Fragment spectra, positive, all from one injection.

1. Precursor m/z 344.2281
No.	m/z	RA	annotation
1	89.060	100	C4H9O2+ (*CCOCCO)
2	90.063	4
3	133.086	62	C6H13O3+ (*CCOCCOCCO)
4	134.089	4
5	177.112	12	C8H17O4+ (*CCOCCOCCOCCO)
6	327.202	23	C14H31O8+ (loss of NH3)
7	328.205	4
Result: Best structure, with high confidence: heptaethylene glycol, OCCOCCOCCOCCOCCOCCOCCO (C14H30O8, [M+NH4]+). Class: Organooxygen compounds. Confidence 0.96. Elutes at 133 s.
Candidates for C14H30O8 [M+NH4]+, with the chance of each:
heptaethylene glycol, OCCOCCOCCOCCOCCOCCOCCO (0.96)
none of these (0.04)

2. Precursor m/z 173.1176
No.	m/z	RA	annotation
1	81.070	18	C6H9+ (loss of C3H8O3)
2	95.086	21	C7H11+ (loss of C2H6O3)
3	97.065	100	C6H9O+ (loss of C3H8O2)
4	98.068	6
5	123.081	20	C8H11O+ (loss of CH6O2)
6	141.091	86	C8H13O2+ (loss of CH4O)
7	142.095	8
Result: Ion formula C9H17O3+; adduct and structure open. May be an in-source fragment. Confidence 1.00. Elutes at 134 s.

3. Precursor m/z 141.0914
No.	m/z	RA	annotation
1	55.018	8	C3H3O+ (loss of C5H10O)
2	56.943	6
3	72.937	12
4	81.070	7	C6H9+ (loss of C2H4O2)
5	90.948	6
6	95.086	8	C7H11+ (loss of CH2O2)
7	97.065	100	C6H9O+ (loss of C2H4O)
8	98.068	6
9	113.964	37
10	123.081	4
11	131.975	7
12	141.091	6	C8H13O2+ precursor
Result: Ion formula C8H13O2+; adduct and structure open. Confidence 1.00. Elutes at 134 s.
Candidates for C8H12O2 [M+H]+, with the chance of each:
ethenyl hex-2-enoate, C=COC(=O)C=CCCC (0.23)
6-ethenoxyhex-1-en-3-one, C=COCCCC(=O)C=C (0.07)
CCCC=CC(=O)CC=O (in silico) (0.05)
5-oxooct-6-enal, CC=CC(=O)CCCC=O (0.04)
ethenyl 4-methylpent-2-enoate, C=COC(=O)C=CC(C)C (0.04)
none of these (0.57)

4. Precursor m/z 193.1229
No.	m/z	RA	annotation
1	57.034	4	C3H5O+
2	58.066	3
3	59.050	100	C3H7O+
4	93.070	10	C7H9+
5	105.070	3
6	107.086	6	C8H11+ (loss of C4H6O2)
7	117.091	3
8	133.102	16	C10H13+ (loss of C2H4O2)
9	135.044	10	C8H7O2+ (loss of C4H10)
10	135.081	56	C9H11O+ (loss of C3H6O)
11	136.084	7
12	142.095	5
13	175.112	6	C12H15O+ (loss of H2O)
14	193.123	4	C12H17O2+ precursor
Result: Ion formula C12H17O2+; adduct and structure open. Confidence 1.00. Elutes at 134 s.

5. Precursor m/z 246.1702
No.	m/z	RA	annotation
1	86.097	12
2	93.070	10	C7H9+
3	95.049	58	C6H7O+
4	95.086	10	C7H11+
5	99.044	100	C5H7O2+
6	109.065	38	C7H9O+
7	133.102	24	C10H13+
8	135.081	55	C9H11O+
9	151.112	33	C10H15O+ (loss of C2H9NO3)
10	153.091	60	C9H13O2+ (loss of C3H11NO2)
11	169.123	49	C10H17O2+ (loss of C2H7NO2)
12	175.112	25	C12H15O+ (loss of H9NO3)
13	193.123	49	C12H17O2+ (loss of 2 H2O + NH3)
14	211.133	71	C12H19O3+ (loss of H2O + NH3)
Result: Ion formula C12H24NO4+; adduct and structure open. Confidence 1.00. Elutes at 135 s.

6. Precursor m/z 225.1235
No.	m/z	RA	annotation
1	69.070	5	C5H9+
2	80.050	14	C5H6N+
3	84.081	8	C5H10N+
4	86.097	24	C5H12N+
5	122.024	7	C6H4NO2+
6	134.097	10	C9H12N+ (loss of C2H5NO3)
7	136.112	100	C9H14N+ (loss of C2H3NO3)
8	137.116	11
9	152.034	8	C7H6NO3+ (loss of C4H11N)
10	153.139	19	C9H17N2+ (loss of C2O3)
11	162.091	5	C10H12NO+ (loss of CH5NO2)
12	181.134	19	C10H17N2O+ (loss of CO2)
13	189.103	5	C11H13N2O+ (loss of 2 H2O)
14	225.123	30	C11H17N2O3+ precursor
Result: Ion C11H17N2O3+, likely [M+H]+ of C11H16N2O3; structure open. Confidence 0.95. Elutes at 135 s.
Candidates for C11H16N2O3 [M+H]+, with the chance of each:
NCCCCCn1c(C=O)ccc1C(=O)O (in silico) (0.12)
none of these (0.88)

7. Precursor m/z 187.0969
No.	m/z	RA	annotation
1	79.054	9	C6H7+
2	81.070	15	C6H9+
3	95.086	30	C7H11+ (loss of C2H4O4)
4	105.070	11	C8H9+ (loss of CH6O4)
5	110.097	10
6	123.081	100	C8H11O+ (loss of CH2O2 + H2O)
7	124.084	9
8	138.092	26
9	141.091	11	C8H13O2+ (loss of CH2O2)
10	151.076	41	C9H11O2+ (loss of 2 H2O)
11	156.102	13
12	169.086	19	C9H13O3+ (loss of H2O)
13	170.118	16
14	187.097	8	C9H15O4+ precursor
Result: Ion formula C9H15O4+; adduct and structure open. Confidence 0.99. Elutes at 137 s.

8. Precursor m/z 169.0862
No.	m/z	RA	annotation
1	71.049	8	C4H7O+ (loss of C5H6O2)
2	79.054	13	C6H7+ (loss of C3H6O3)
3	81.070	18	C6H9+ (loss of C3H4O3)
4	95.086	53	C7H11+ (loss of C2H2O3)
5	97.065	13	C6H9O+ (loss of C3H4O2)
6	99.044	30	C5H7O2+ (loss of C4H6O)
7	105.070	12	C8H9+ (loss of CH2O2 + H2O)
8	109.065	17	C7H9O+ (loss of C2H4O2)
9	123.081	100	C8H11O+ (loss of CH2O2)
10	124.084	8
11	125.060	13	C7H9O2+ (loss of C2H4O)
12	138.092	12
13	151.076	28	C9H11O2+ (loss of H2O)
14	169.086	26	C9H13O3+ precursor
Result: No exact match. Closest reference: Terrein, CCCC1CC(=O)C(=O)C1=O ([M+H]+ 155.0703), shifted by +14.0157 (+CH2). Ion C9H13O3+, neutral C9H12O3. The scaffold is a hypothesis. Possibly an in-source product of scan 7. Elutes at 138 s.

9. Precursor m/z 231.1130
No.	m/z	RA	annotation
1	74.024	5	C2H4NO2+
2	130.065	16	C9H8N+ indolylmethyl (quinolinium)
3	144.081	6	C10H10N+ (loss of C3H5NO2)
4	146.060	11	C9H8NO+ (loss of C4H7NO)
5	154.065	5	C11H8N+ (loss of C2H7NO2)
6	158.097	100	C11H12N+ (loss of C2H3NO2)
7	159.100	12
8	168.081	16	C12H10N+ (loss of CH5NO2)
9	188.071	30	C11H10NO2+ (loss of C2H5N)
10	189.074	4
11	214.087	30	C13H12NO2+ (loss of NH3)
12	215.090	5
13	231.113	19	C13H15N2O2+ precursor
Result: Neutral formula C13H14N2O2 ([M+H]+); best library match Tetrahydroharman-3-carboxylic acid, SMILES CC1NC(C(=O)O)Cc2c1[nH]c1ccccc21. Belongs to Alkaloids and derivatives / Harmala alkaloids. Elutes at 142 s.

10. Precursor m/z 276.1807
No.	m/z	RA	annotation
1	70.065	85
2	97.065	50	C6H9O+
3	99.044	27	C5H7O2+
4	101.060	34	C5H9O2+
5	111.081	37	C7H11O+
6	127.076	24	C7H11O2+
7	177.128	28	C12H17O+ (loss of CH9NO4)
8	205.123	57	C13H17O2+ (loss of H9NO3)
9	211.133	30	C12H19O3+ (loss of CH7NO2)
10	223.133	100	C13H19O3+ (loss of 2 H2O + NH3)
11	241.107	33
12	241.144	94	C13H21O4+ (loss of H2O + NH3)
13	259.118	35
14	259.154	47	C13H23O5+ (loss of NH3)
Result: Ion formula C13H26NO5+; adduct and structure open. Confidence 1.00. Elutes at 144 s.

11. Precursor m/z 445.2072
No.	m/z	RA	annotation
1	89.060	6
2	95.049	6	C6H7O+
3	111.044	16	C6H7O2+
4	119.086	5	C9H11+
5	147.081	7	C10H11O+
6	159.117	6	C12H15+
7	175.076	9	C11H11O2+
8	187.112	7	C13H15O+
9	193.086	20	C11H13O3+
10	199.112	8	C14H15O+
11	217.123	7	C14H17O2+
12	247.133	19	C15H19O3+
13	265.144	100	C15H21O4+
14	266.147	16
Result: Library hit: O1C(CO)C(O)C(O)C(O)C1OC1CC2(C)COC(C)(C1)C2(O)C=CC(C)=CC(=O)O; C21H32O10; [M+H]+. Stereochemistry is not determined. Class: Lipids and lipid-like molecules > Prenol lipids. Elutes at 150 s.

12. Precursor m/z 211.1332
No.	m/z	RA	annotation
1	83.086	26	C6H11+
2	93.070	16	C7H9+
3	99.044	58	C5H7O2+
4	107.086	20	C8H11+
5	109.065	39	C7H9O+
6	123.081	16	C8H11O+ (loss of C4H8O2)
7	124.076	69
8	125.096	18	C8H13O+ (loss of C4H6O2)
9	133.102	29	C10H13+ (loss of C2H6O3)
10	135.081	32	C9H11O+ (loss of C3H8O2)
11	138.092	15
12	149.060	28	C9H9O2+ (loss of C3H10O)
13	153.091	100	C9H13O2+ (loss of C3H6O)
14	193.123	22	C12H17O2+ (loss of H2O)
Result: Ion C12H19O3+, likely [M+H]+ of C12H18O3; structure open. Confidence 0.91. Elutes at 151 s.

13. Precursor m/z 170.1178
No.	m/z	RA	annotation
1	55.055	42	C4H7+
2	67.055	27	C5H7+
3	79.054	38	C6H7+ (loss of C3H9NO2)
4	83.086	61	C6H11+ (loss of C3H5NO2)
5	93.070	24	C7H9+ (loss of C2H7NO2)
6	97.101	100	C7H13+ (loss of C2H3NO2)
7	107.086	90	C8H11+ (loss of CH5NO2)
8	110.097	20	C7H12N+ (loss of C2H4O2)
9	124.112	45	C8H14N+ (loss of CH2O2)
10	125.096	96	C8H13O+ (loss of CH3NO)
11	135.081	43	C9H11O+ (loss of H2O + NH3)
12	138.092	39	C8H12NO+ (loss of CH4O)
13	142.123	29	C8H16NO+ (loss of CO)
14	170.118	80	C9H16NO2+ precursor
Result: Ion formula C9H16NO2+; adduct and structure open. Confidence 1.00. Elutes at 152 s.

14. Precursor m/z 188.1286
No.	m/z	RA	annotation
1	83.086	12	C6H11+
2	97.101	19	C7H13+ (loss of C2H5NO3)
3	107.086	25	C8H11+ (loss of CH7NO3)
4	110.097	27	C7H12N+ (loss of C2H6O3)
5	124.112	8	C8H14N+ (loss of CH2O2 + H2O)
6	125.096	27	C8H13O+ (loss of CH5NO2)
7	135.081	19	C9H11O+ (loss of 2 H2O + NH3)
8	138.092	63	C8H12NO+ (loss of CH6O2)
9	142.123	14	C8H16NO+ (loss of CH2O2)
10	152.107	11	C9H14NO+ (loss of 2 H2O)
11	153.091	16	C9H13O2+ (loss of H2O + NH3)
12	156.102	24	C8H14NO2+ (loss of CH4O)
13	170.118	100	C9H16NO2+ (loss of H2O)
14	171.121	11
Result: Ion C9H18NO3+, likely [M+H]+ of C9H17NO3; structure open. Confidence 0.92. Elutes at 152 s.

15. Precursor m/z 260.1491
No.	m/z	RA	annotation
1	109.065	27	C7H9O+
2	121.102	34	C9H13+
3	123.081	38	C8H11O+
4	137.096	27	C9H13O+
5	161.096	46	C11H13O+ (loss of CH9NO4)
6	165.091	67	C10H13O2+ (loss of C2H9NO3)
7	179.107	52	C11H15O2+ (loss of CH7NO3)
8	183.102	27	C10H15O3+ (loss of C2H7NO2)
9	189.091	39	C12H13O2+ (loss of H9NO3)
10	207.102	88	C12H15O3+ (loss of 2 H2O + NH3)
11	207.138	36
12	225.112	76	C12H17O4+ (loss of H2O + NH3)
13	243.123	100	C12H19O5+ (loss of NH3)
14	244.154	28
Result: Ion formula C12H22NO5+; adduct and structure open. Confidence 1.00. Elutes at 155 s.

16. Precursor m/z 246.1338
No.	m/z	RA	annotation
1	99.044	7	C5H7O2+
2	123.081	14	C8H11O+
3	133.102	6	C10H13+
4	141.091	9	C8H13O2+
5	151.112	7	C10H15O+ (loss of CH5NO4)
6	165.091	10	C10H13O2+ (loss of CH7NO3)
7	169.086	100	C9H13O3+ (loss of C2H7NO2)
8	170.090	11
9	183.102	51	C10H15O3+ (loss of CH5NO2)
10	193.086	7	C11H13O3+ (loss of 2 H2O + NH3)
11	211.097	19	C11H15O4+ (loss of H2O + NH3)
12	211.133	6
13	229.107	53	C11H17O5+ (loss of NH3)
14	230.111	7
Result: Ion C11H20NO5+, likely [M+NH4]+ of C11H16O5; structure open. Confidence 0.97. Elutes at 157 s.

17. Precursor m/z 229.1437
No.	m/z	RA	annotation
1	83.086	13	C6H11+
2	93.070	11	C7H9+
3	99.044	12	C5H7O2+
4	111.081	12	C7H11O+
5	133.101	100	C10H13+ (loss of C2H8O4)
6	147.117	26	C11H15+ (loss of CH6O4)
7	151.112	68	C10H15O+ (loss of C2H6O3)
8	155.070	22	C8H11O3+ (loss of C4H10O)
9	169.086	47	C9H13O3+ (loss of C3H8O)
10	175.112	14	C12H15O+ (loss of 3 H2O)
11	183.102	19	C10H15O3+ (loss of C2H6O)
12	184.170	36
13	193.123	41	C12H17O2+ (loss of 2 H2O)
14	211.133	38	C12H19O3+ (loss of H2O)
Result: Ion C12H21O4+, likely [M+H]+ of C12H20O4; structure open. Confidence 0.98. Elutes at 159 s.

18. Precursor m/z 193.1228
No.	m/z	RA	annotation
1	58.066	9
2	91.054	9	C7H7+
3	93.070	8	C7H9+
4	105.070	18	C8H9+ (loss of C4H8O2)
5	107.086	18	C8H11+ (loss of C4H6O2)
6	119.086	12	C9H11+ (loss of C3H6O2)
7	131.086	11	C10H11+ (loss of C2H6O2)
8	133.102	100	C10H13+ (loss of C2H4O2)
9	134.105	9
10	135.044	24	C8H7O2+ (loss of C4H10)
11	135.081	9	C9H11O+ (loss of C3H6O)
12	147.117	40	C11H15+ (loss of CH2O2)
13	175.112	16	C12H15O+ (loss of H2O)
14	193.123	25	C12H17O2+ precursor
Result: Ion formula C12H17O2+; adduct and structure open. Confidence 1.00. Elutes at 159 s.

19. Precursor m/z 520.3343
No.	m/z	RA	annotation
1	87.044	9	C4H7O2+
2	89.060	100	C4H9O2+ (*CCOCCO)
3	90.063	5
4	133.086	59	C6H13O3+ (*CCOCCOCCO)
5	134.090	4
6	177.112	12	C8H17O4+ (*CCOCCOCCOCCO)
Result: Neutral formula C22H46O12 ([M+NH4]+); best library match undecaethylene glycol, SMILES OCCOCCOCCOCCOCCOCCOCCOCCOCCOCCOCCO. Class: Organic oxygen compounds > Organooxygen compounds. Elutes at 161 s.

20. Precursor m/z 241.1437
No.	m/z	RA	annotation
1	59.050	10	C3H7O+
2	71.049	12	C4H7O+
3	99.044	100	C5H7O2+
4	100.047	5
5	107.086	31	C8H11+
6	125.096	39	C8H13O+
7	126.100	4
8	143.107	6	C8H15O2+ (loss of C5H6O2)
Result: Ion C13H21O4+, likely [M+H]+ of C13H20O4; structure open. Confidence 0.86. Elutes at 164 s.
Candidates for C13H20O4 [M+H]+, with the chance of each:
6,6-dimethylundecane-2,5,7,10-tetrone, CC(=O)CCC(=O)C(C)(C)C(=O)CCC(C)=O (in silico) (0.13)
tridecane-2,5,9,12-tetrone, CC(=O)CCC(=O)CCCC(=O)CCC(C)=O (0.08)
CC12CCC3(OO1)C(C)(C)CCC(=O)C3(C)O2 (0.03)
none of these (0.76)

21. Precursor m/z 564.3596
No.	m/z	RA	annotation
1	87.044	10	C4H7O2+
2	89.060	100	C4H9O2+ (*CCOCCO)
3	90.063	4
4	131.071	3	C6H11O3+
5	133.086	55	C6H13O3+ (*CCOCCOCCO)
6	134.089	3
7	177.112	11	C8H17O4+ (*CCOCCOCCOCCO)
Result: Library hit: dodecaethylene glycol; C24H50O13; [M+NH4]+; O(CCOCCOCCOCCO)CCOCCOCCOCCOCCOCCOCCOCCO. Compound class: Organic oxygen compounds / Organooxygen compounds. Elutes at 164 s.

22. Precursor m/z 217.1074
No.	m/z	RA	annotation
1	83.049	23	C5H7O+
2	89.060	17	C4H9O2+
3	101.060	16	C5H9O2+
4	111.044	63	C6H7O2+
5	129.055	18	C6H9O3+ (loss of C4H8O2)
6	137.097	22	C9H13O+ (loss of CH4O4)
7	155.071	100	C8H11O3+ (loss of C2H6O2)
8	155.107	18	C9H15O2+ (loss of CH2O3)
9	165.091	17
10	173.081	94	C8H13O4+ (loss of C2H4O)
11	183.102	55
12	199.097	14	C10H15O4+ (loss of H2O)
13	201.113	31
14	217.107	82	C10H17O5+ precursor
Result: Best ion formula, uncertain: C10H17O5+. Confidence 0.83. Elutes at 165 s.

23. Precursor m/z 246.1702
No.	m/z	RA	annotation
1	71.049	7	C4H7O+
2	81.070	6	C6H9+
3	95.086	20	C7H11+
4	121.065	5	C8H9O+
5	123.081	13	C8H11O+
6	125.060	23	C7H9O2+
7	147.117	6	C11H15+ (loss of CH9NO4)
8	165.128	11	C11H17O+ (loss of CH7NO3)
9	175.112	6	C12H15O+ (loss of H9NO3)
10	183.138	6	C11H19O2+ (loss of CH5NO2)
11	193.123	48	C12H17O2+ (loss of 2 H2O + NH3)
12	194.126	5
13	211.133	100	C12H19O3+ (loss of H2O + NH3)
14	212.137	13
Result: Ion C12H24NO4+, likely [M+NH4]+ of C12H20O4; structure open. Confidence 0.94. Elutes at 166 s.

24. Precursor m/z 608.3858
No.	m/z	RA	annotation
1	87.044	11	C4H7O2+
2	89.060	100	C4H9O2+
3	90.063	4
4	133.086	54	C6H13O3+
5	134.090	3
6	177.112	11	C8H17O4+
Result: Tentative: HO-PEG13-OH (C26H54O14, [M+NH4]+), O(CCOCCOCCO)CCOCCOCCOCCOCCOCCOCCOCCOCCOCCO, or a close isomer. Elutes at 168 s.

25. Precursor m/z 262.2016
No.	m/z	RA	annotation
1	71.049	13	C4H7O+
2	99.081	12	C6H11O+
3	109.101	98	C8H13+
4	123.081	23	C8H11O+
5	127.076	11	C7H11O2+
6	127.112	89	C8H15O+
7	149.133	11	C11H17+
8	151.112	33	C10H15O+
9	169.122	13	C10H17O2+ (loss of C3H11NO2)
10	191.143	22	C13H19O+ (loss of H9NO3)
11	209.154	70	C13H21O2+ (loss of 2 H2O + NH3)
12	210.157	11
13	227.164	100	C13H23O3+ (loss of H2O + NH3)
14	228.168	14
Result: Ion C13H28NO4+, likely [M+NH4]+ of C13H24O4; structure open. Confidence 0.99. Elutes at 169 s.
Candidates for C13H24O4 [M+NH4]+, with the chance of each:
CC(=O)CCC(O)C1(C)CCC(C(C)(C)O)O1 (0.11)
none of these (0.89)

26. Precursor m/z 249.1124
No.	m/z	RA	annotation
1	59.050	11	C3H7O+
2	129.070	5	C10H9+
3	131.086	11	C10H11+
4	157.065	5	C11H9O+ (loss of C3H8O3)
5	159.081	20	C11H11O+ (loss of C3H6O3)
6	161.096	7	C11H13O+ (loss of C3H4O3)
7	171.081	4	C12H11O+ (loss of C2H6O3)
8	187.076	17	C12H11O2+ (loss of C2H6O2)
9	189.091	9	C12H13O2+ (loss of C2H4O2)
10	204.079	8	C12H12O3+•
11	216.079	3	C13H12O3+•
12	221.117	3	C13H17O3+ (loss of CO)
13	231.102	6	C14H15O3+ (loss of H2O)
14	249.112	100	C14H17O4+ precursor
Result: Ion formula C14H17O4+; adduct and structure open. Confidence 1.00. Elutes at 170 s.

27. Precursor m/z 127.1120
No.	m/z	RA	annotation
1	67.055	23	C5H7+ (loss of C3H8O)
2	69.070	43	C5H9+ (loss of C3H6O)
3	71.049	9	C4H7O+ (loss of C4H8)
4	81.070	14	C6H9+ (loss of C2H6O)
5	82.065	18
6	83.049	13	C5H7O+ (loss of C3H8)
7	84.960	19
8	85.963	5
9	100.024	14
10	100.076	8
11	105.003	7
12	108.045	11
13	109.101	100	C8H13+ (loss of H2O)
14	110.105	8
Result: Ion formula C8H15O+; adduct and structure open. Confidence 1.00. Elutes at 170 s.
Candidates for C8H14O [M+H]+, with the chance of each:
sulcatone, CC(=O)CCC=C(C)C (0.32)
5-Octen-2-one, CCC=CCCC(C)=O (0.05)
5-Methyl-5-hepten-2-one, CC=C(C)CCC(C)=O (0.05)
none of these (0.58)

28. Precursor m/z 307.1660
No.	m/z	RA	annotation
1	124.076	3
2	126.092	5	C7H12NO+
3	136.076	9	C8H10NO+
4	138.092	30	C8H12NO+
5	152.071	18	C8H10NO2+
6	164.071	100	C9H10NO2+
7	165.074	9
8	170.081	6	C8H12NO3+
9	182.082	26	C9H12NO3+
10	225.076	3
11	278.114	3
12	307.166	4	C16H23N2O4+ precursor
Result: Ion formula C16H23N2O4+; adduct and structure open. Confidence 0.99. Elutes at 170 s.

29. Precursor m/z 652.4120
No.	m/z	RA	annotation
1	87.044	17	C4H7O2+
2	89.060	100	C4H9O2+
3	90.063	4
4	131.071	5	C6H11O3+
5	133.086	54	C6H13O3+
6	177.112	9	C8H17O4+
7	221.081	3
Result: Formula C28H58O15, ion [M+NH4]+. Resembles HO-PEG14-OH (OCCOCCOCCOCCOCCOCCOCCOCCOCCOCCOCCOCCOCCOCCO) but not peak for peak; possibly an isomer. Elutes at 171 s.

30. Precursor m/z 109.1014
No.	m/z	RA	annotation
1	55.055	6	C4H7+ (loss of C4H6)
2	67.055	100	C5H7+ (loss of C3H6)
3	68.058	6
4	79.054	5	C6H7+ (loss of C2H6)
5	81.070	31	C6H9+ (loss of C2H4)
6	86.993	4
7	87.004	10
8	100.024	5
9	105.003	8
10	107.086	5
11	109.101	95	C8H13+ precursor
Result: Ion formula C8H13+; adduct and structure open. Confidence 1.00. Elutes at 172 s.

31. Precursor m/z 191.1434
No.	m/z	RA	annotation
1	105.070	29	C8H9+ (loss of C5H10O)
2	107.086	22	C8H11+ (loss of C5H8O)
3	109.101	35	C8H13+ (loss of C5H6O)
4	119.086	32	C9H11+ (loss of C4H8O)
5	121.101	16	C9H13+ (loss of C4H6O)
6	128.020	28
7	131.086	40	C10H11+ (loss of C3H8O)
8	133.102	100	C10H13+ (loss of C3H6O)
9	135.081	57	C9H11O+ (loss of C4H8)
10	145.102	20	C11H13+ (loss of C2H6O)
11	149.096	18	C10H13O+ (loss of C3H6)
12	149.133	32	C11H17+ (loss of C2H2O)
13	173.133	69	C13H17+ (loss of H2O)
14	191.143	95	C13H19O+ precursor
Result: Ion formula C13H19O+; adduct and structure open. Confidence 1.00. Elutes at 172 s.

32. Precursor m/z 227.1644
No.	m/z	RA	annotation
1	71.049	23	C4H7O+
2	99.044	21	C5H7O2+
3	99.081	16
4	107.086	15	C8H11+
5	109.101	100	C8H13+
6	123.081	46	C8H11O+
7	125.096	44
8	127.112	39	C8H15O+
9	133.102	29	C10H13+ (loss of C3H10O3)
10	149.133	15	C11H17+ (loss of C2H6O3)
11	151.112	49	C10H15O+ (loss of C3H8O2)
12	173.133	19	C13H17+ (loss of 3 H2O)
13	191.143	20	C13H19O+ (loss of 2 H2O)
14	209.154	39	C13H21O2+ (loss of H2O)
Result: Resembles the [M+H]+ spectrum of 7-methylidene-10-oxo-4-propan-2-ylundec-5-enoic acid (C=C(C=CC(CCC(=O)O)C(C)C)CCC(C)=O, m/z 253.1798); the precursor differs by -C2H2. That gives C13H22O3 ([M+H]+). The formula is firmer than the structure. Elutes at 175 s.

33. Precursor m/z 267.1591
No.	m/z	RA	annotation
1	99.044	13	C5H7O2+
2	101.060	15	C5H9O2+
3	107.086	14	C8H11+
4	121.101	16	C9H13+
5	123.081	14	C8H11O+
6	149.096	23	C10H13O+
7	167.107	26	C10H15O2+
8	189.128	10	C13H17O+ (loss of C2H6O3)
9	191.107	17	C12H15O2+ (loss of C3H8O2)
10	209.118	100	C12H17O3+ (loss of C3H6O)
11	210.121	14
12	231.138	11	C15H19O2+ (loss of 2 H2O)
13	249.149	26	C15H21O3+ (loss of H2O)
14	267.159	31	C15H23O4+ precursor
Result: Ion formula C15H23O4+; adduct and structure open. Confidence 1.00. Elutes at 179 s.

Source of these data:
Species: Homo sapiens
Acquired on: Q Exactive
Study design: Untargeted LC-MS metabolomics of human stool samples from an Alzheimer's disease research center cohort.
Sample metadata: material: stool
Study: U19 Stanford ADRC Samples
Keywords: metabolomics, stool samples
